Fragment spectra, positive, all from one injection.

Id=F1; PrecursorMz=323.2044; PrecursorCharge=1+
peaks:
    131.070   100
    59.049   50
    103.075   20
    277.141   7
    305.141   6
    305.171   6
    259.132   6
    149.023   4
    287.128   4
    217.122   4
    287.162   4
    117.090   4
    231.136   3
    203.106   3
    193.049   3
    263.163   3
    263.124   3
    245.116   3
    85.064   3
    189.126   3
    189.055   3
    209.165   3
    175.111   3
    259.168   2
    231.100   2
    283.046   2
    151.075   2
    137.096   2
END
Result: Fragments: 131.070 C6H11O3+, 103.075 C5H11O2+, 59.049 C3H7O+. Likely formula C15H30O7 ([M+H]+, ion C15H31O7+). Elutes at 495 s.
Structure candidates for C15H30O7 [M+H]+, most likely first: 16% CC(O)COC(C)COC(C)COC(C)COC(C)C(=O)O (in silico); 3% CC(O)COC(C)COC(C)COC(C)COCCC(=O)O; 81% other

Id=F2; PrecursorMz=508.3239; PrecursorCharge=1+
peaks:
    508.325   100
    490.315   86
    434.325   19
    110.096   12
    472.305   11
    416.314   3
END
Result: Fragments: 490.315 C28H44NO6+, 472.305 C28H42NO5+, 434.325 C26H44NO4+, 110.096 C7H12N+. The ion is C28H46NO7+. Elutes at 500 s.

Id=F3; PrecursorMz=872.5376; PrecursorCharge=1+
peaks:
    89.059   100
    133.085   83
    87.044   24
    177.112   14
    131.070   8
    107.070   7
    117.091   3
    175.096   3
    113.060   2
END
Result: Fragments: 177.112 C8H17O4+, 133.085 C6H13O3+, 89.059 C4H9O2+, 87.044 C4H7O2+. Likely formula C38H78O20 ([M+NH4]+, ion C38H82NO20+). Elutes at 501 s.
Structure candidates for C38H78O20 [M+NH4]+, most likely first: 61% OCCOCCOCCOCCOCCOCCOCCOCCOCCOCCOCCOCCOCCOCCOCCOCCOCCOCCOCCO; 39% other

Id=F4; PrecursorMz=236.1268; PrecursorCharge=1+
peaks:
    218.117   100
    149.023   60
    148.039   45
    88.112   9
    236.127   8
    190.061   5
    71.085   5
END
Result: Likely formula C13H17NO3 ([M+H]+, ion C13H18NO3+). Elutes at 502 s.
Structure candidates for C13H17NO3 [M+H]+, most likely first: 20% 2-(2-methylbutylcarbamoyl)benzoic acid, CCC(C)CNC(=O)c1ccccc1C(=O)O; 5% 2-(3-methylbutylcarbamoyl)benzoic acid, CC(C)CCNC(=O)c1ccccc1C(=O)O; 75% other

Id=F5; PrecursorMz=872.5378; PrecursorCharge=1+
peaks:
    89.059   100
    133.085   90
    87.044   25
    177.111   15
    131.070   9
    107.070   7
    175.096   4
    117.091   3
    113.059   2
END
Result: Fragment formulas: 177.111 C8H17O4+, 133.085 C6H13O3+, 89.059 C4H9O2+, 87.044 C4H7O2+. Likely formula C38H78O20 ([M+NH4]+, ion C38H82NO20+). Elutes at 502 s.
Structure candidates for C38H78O20 [M+NH4]+, most likely first: 61% OCCOCCOCCOCCOCCOCCOCCOCCOCCOCCOCCOCCOCCOCCOCCOCCOCCOCCOCCO; 39% other

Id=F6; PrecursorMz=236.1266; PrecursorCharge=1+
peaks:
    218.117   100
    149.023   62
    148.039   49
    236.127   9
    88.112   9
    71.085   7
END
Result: Fragments: 218.117 C13H16NO2+, 149.023 C8H5O3+, 148.039 C8H6NO2+. Likely formula C13H17NO3 ([M+H]+, ion C13H18NO3+). Elutes at 503 s.
Structure candidates for C13H17NO3 [M+H]+, most likely first: 20% 2-(2-methylbutylcarbamoyl)benzoic acid, CCC(C)CNC(=O)c1ccccc1C(=O)O; 5% 2-(3-methylbutylcarbamoyl)benzoic acid, CC(C)CCNC(=O)c1ccccc1C(=O)O; 75% other

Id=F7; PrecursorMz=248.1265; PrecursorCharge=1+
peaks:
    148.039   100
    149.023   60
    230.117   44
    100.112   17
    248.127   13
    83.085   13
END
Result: Peaks explained: 230.117 C14H16NO2+, 149.023 C8H5O3+, 148.039 C8H6NO2+. The ion is C14H18NO3+. Elutes at 505 s.

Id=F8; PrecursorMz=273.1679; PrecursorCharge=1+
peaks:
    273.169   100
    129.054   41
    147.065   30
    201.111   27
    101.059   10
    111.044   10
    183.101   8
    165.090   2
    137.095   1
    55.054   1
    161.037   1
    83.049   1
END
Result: Peaks explained: 201.111 C10H17O4+, 147.065 C6H11O4+, 129.054 C6H9O3+. The ion is C14H25O5+. Elutes at 506 s.

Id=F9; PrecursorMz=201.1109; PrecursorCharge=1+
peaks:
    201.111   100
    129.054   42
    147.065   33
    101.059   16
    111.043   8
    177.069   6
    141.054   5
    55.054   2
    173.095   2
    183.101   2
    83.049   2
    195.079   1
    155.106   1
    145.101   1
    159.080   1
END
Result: Fragments: 147.065 C6H11O4+, 129.054 C6H9O3+, 111.043 C6H7O2+, 101.059 C5H9O2+. The ion is C10H17O4+. Elutes at 508 s.

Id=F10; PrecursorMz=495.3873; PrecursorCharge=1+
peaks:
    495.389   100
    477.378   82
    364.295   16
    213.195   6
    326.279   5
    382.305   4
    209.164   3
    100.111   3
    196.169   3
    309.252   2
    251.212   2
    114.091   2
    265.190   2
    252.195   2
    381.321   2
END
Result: Fragments: 477.378 C27H49N4O3+, 382.305 C21H40N3O3+, 364.295 C21H38N3O2+, 326.279 C18H36N3O2+, 213.195 C12H25N2O+. Likely formula C27H50N4O4 ([M+H]+, ion C27H51N4O4+). Elutes at 512 s.

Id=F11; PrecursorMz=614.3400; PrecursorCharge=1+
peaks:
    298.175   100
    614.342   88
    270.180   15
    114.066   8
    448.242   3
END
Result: Main product ions: 298.175 C14H24N3O4+, 270.180 C13H24N3O3+, 114.066 C4H8N3O+. C33H48N3O8+ fits the precursor and fragments; [M+H]+ of C33H47N3O8. Structure not assigned. Elutes at 514 s.

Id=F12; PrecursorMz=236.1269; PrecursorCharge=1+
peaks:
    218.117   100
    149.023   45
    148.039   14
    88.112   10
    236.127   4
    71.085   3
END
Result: Fragment formulas: 218.117 C13H16NO2+, 149.023 C8H5O3+, 148.039 C8H6NO2+, 88.112 C5H14N+. Likely formula C13H17NO3 ([M+H]+, ion C13H18NO3+). Elutes at 515 s.
Structure candidates for C13H17NO3 [M+H]+, most likely first: 20% 2-(2-methylbutylcarbamoyl)benzoic acid, CCC(C)CNC(=O)c1ccccc1C(=O)O; 5% 2-(3-methylbutylcarbamoyl)benzoic acid, CC(C)CCNC(=O)c1ccccc1C(=O)O; 75% other

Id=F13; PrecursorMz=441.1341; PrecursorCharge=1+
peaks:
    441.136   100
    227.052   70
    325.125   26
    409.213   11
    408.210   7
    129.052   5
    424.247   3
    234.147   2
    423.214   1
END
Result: Peaks explained: 325.125 C14H22NaO7+, 227.052 C8H12NaO6+. Likely formula C18H26O11 ([M+Na]+, ion C18H26NaO11+). Elutes at 519 s.

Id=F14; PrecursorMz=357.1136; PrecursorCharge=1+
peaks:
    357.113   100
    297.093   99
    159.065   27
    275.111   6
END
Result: Assigned ions: 297.093 C12H18NaO7+, 275.111 C12H19O7+, 159.065 C7H11O4+. Likely formula C14H22O9 ([M+Na]+, ion C14H22NaO9+). Elutes at 523 s.
Structure candidates for C14H22O9 [M+Na]+, most likely first: 43% [2-acetyloxy-3-(2,3-diacetyloxypropoxy)propyl] acetate, CC(=O)OCC(COCC(COC(C)=O)OC(C)=O)OC(C)=O; 13% CC(=O)OCC(COC(C)=O)OCC(COC(C)=O)OC(C)=O; 9% CC(=O)OCC(COC(C)=O)OC(COC(C)=O)COC(C)=O; 35% other

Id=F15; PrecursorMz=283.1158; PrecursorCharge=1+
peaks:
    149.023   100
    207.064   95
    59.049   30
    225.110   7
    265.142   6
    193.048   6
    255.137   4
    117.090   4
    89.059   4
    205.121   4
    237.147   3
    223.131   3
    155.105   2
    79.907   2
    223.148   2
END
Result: Main product ions: 207.064 C11H11O4+, 193.048 C10H9O4+, 149.023 C8H5O3+, 59.049 C3H7O+. Likely formula C14H18O6 ([M+H]+, ion C14H19O6+). Class: Benzene and substituted derivatives. Elutes at 529 s.
Structure candidates for C14H18O6 [M+H]+, most likely first: 29% Bis(2-methoxyethyl) phthalate, COCCOC(=O)c1ccccc1C(=O)OCCOC; 20% bis(2-hydroxypropyl) benzene-1,2-dicarboxylate, CC(O)COC(=O)c1ccccc1C(=O)OCC(C)O; 10% bis(3-hydroxypropyl) benzene-1,2-dicarboxylate, O=C(OCCCO)c1ccccc1C(=O)OCCCO; 41% other

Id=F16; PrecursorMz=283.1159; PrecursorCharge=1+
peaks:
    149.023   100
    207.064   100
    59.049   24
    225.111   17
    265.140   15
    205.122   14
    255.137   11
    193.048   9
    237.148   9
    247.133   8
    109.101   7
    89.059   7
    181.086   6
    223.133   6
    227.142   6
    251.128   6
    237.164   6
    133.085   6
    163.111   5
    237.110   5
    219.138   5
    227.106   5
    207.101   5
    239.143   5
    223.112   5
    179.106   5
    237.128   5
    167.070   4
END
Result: Likely formula C14H18O6 ([M+H]+, ion C14H19O6+). Elutes at 531 s.
Structure candidates for C14H18O6 [M+H]+, most likely first: 29% Bis(2-methoxyethyl) phthalate, COCCOC(=O)c1ccccc1C(=O)OCCOC; 20% bis(2-hydroxypropyl) benzene-1,2-dicarboxylate, CC(O)COC(=O)c1ccccc1C(=O)OCC(C)O; 10% bis(3-hydroxypropyl) benzene-1,2-dicarboxylate, O=C(OCCCO)c1ccccc1C(=O)OCCCO; 41% other

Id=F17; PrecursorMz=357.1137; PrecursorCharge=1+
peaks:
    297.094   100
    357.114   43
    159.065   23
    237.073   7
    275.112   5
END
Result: Peaks explained: 297.094 C12H18NaO7+, 159.065 C7H11O4+. Likely formula C14H22O9 ([M+Na]+, ion C14H22NaO9+). Elutes at 539 s.
Structure candidates for C14H22O9 [M+Na]+, most likely first: 43% [2-acetyloxy-3-(2,3-diacetyloxypropoxy)propyl] acetate, CC(=O)OCC(COCC(COC(C)=O)OC(C)=O)OC(C)=O; 13% CC(=O)OCC(COC(C)=O)OCC(COC(C)=O)OC(C)=O; 9% CC(=O)OCC(COC(C)=O)OC(COC(C)=O)COC(C)=O; 35% other

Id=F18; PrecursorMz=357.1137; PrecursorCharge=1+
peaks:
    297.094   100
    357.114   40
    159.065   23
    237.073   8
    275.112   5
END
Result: Assigned ions: 297.094 C12H18NaO7+, 275.112 C12H19O7+, 237.073 C10H14NaO5+, 159.065 C7H11O4+. Likely formula C14H22O9 ([M+Na]+, ion C14H22NaO9+). Elutes at 540 s.
Structure candidates for C14H22O9 [M+Na]+, most likely first: 43% [2-acetyloxy-3-(2,3-diacetyloxypropoxy)propyl] acetate, CC(=O)OCC(COCC(COC(C)=O)OC(C)=O)OC(C)=O; 13% CC(=O)OCC(COC(C)=O)OCC(COC(C)=O)OC(C)=O; 9% CC(=O)OCC(COC(C)=O)OC(COC(C)=O)COC(C)=O; 35% other

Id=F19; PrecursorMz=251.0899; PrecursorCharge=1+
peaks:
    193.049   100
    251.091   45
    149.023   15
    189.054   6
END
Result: Assigned ions: 193.049 C10H9O4+, 189.054 C11H9O3+, 149.023 C8H5O3+. The ion is C13H15O5+. Class: Benzene and substituted derivatives. Elutes at 541 s.

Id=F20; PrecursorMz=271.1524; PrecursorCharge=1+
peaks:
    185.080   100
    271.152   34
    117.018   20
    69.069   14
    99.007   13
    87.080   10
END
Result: Main product ions: 185.080 C9H13O4+, 117.018 C4H5O4+, 99.007 C4H3O3+, 87.080 C5H11O+, 69.069 C5H9+. Ion formula probably C14H23O5+. Elutes at 546 s.

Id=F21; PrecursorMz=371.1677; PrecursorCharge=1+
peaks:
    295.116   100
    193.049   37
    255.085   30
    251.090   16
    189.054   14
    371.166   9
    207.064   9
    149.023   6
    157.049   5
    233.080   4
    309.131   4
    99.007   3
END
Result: Fragments: 295.116 C15H19O6+, 255.085 C12H15O6+, 193.049 C10H9O4+. Likely formula C18H26O8 ([M+H]+, ion C18H27O8+). Elutes at 546 s.

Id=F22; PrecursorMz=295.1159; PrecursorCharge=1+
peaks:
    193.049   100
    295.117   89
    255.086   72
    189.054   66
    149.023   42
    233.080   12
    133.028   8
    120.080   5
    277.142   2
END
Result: The ion is C15H19O6+. Elutes at 549 s.

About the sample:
Source given for the study: environmental samples
Acquired on: LTQ Orbitrap Elite
Study design: Bulk seawater dissolved organic matter from a diatom bloom time series (SeaScape2019 Bloom 1+2) was profiled by non-targeted metabolomics. Samples were collected on successive days, with blanks and QC runs.
Preparation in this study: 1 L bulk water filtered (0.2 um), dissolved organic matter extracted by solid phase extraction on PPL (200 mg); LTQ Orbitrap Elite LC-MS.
Material: bulk seawater dissolved organic matter
Extract: solid phase extraction, PPL 200 mg
Data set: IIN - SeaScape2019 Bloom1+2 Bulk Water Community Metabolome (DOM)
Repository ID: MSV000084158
